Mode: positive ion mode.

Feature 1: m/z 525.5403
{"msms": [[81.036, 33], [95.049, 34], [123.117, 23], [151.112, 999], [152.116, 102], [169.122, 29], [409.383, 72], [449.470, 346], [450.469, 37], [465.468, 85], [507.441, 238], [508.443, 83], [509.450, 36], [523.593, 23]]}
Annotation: Ion formula C33H69N2O2+; adduct and structure open. Another ion of the same compound would help confirm this. Elutes at 19.0 min.
Annotated peaks: 151.112 C10H15O+; 465.468 C31H61O2+ loss of C2H8N2

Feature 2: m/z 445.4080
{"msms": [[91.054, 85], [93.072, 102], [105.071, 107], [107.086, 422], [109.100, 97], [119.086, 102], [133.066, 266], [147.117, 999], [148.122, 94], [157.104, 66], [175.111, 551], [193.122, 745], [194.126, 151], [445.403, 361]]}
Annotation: Ion formula C30H53O2+; adduct and structure open. Elutes at 20.0 min.
Annotated peaks: 91.054 C7H7+; 107.086 C8H11+; 119.086 C9H11+; 133.066 C9H9O+; 175.111 C12H15O+; 193.122 C12H17O2+; 445.403 C30H53O2+ (precursor)

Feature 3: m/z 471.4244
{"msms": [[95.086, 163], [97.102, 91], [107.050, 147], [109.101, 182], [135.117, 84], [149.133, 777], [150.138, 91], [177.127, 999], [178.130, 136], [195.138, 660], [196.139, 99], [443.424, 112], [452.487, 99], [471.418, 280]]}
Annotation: Precursor ion composition C32H55O2+; no structure assigned. Elutes at 19.7 min.
Annotated peaks: 95.086 C7H11+; 97.102 C7H13+; 107.050 C7H7O+; 109.101 C8H13+; 135.117 C10H15+; 177.127 C12H17O+; 195.138 C12H19O2+; 443.424 C31H55O+ loss of CO; 471.418 C32H55O2+ (precursor)

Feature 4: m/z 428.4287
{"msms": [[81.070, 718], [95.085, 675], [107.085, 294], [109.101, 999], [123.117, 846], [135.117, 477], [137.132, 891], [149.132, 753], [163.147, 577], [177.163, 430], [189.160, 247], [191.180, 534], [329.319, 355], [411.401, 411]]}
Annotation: Ion formula C30H54N+; adduct and structure open. Elutes at 20.0 min.
Annotated peaks: 81.070 C6H9+; 95.085 C7H11+; 107.085 C8H11+; 109.101 C8H13+; 123.117 C9H15+; 135.117 C10H15+; 191.180 C14H23+; 411.401 C30H51+ loss of NH3

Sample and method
Source: Euphorbia hyssopifolia
MS platform: Maxis II q-TOF
Preparation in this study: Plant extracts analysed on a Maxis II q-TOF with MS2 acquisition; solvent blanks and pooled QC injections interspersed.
Material: stem
Dataset: Various plant parts
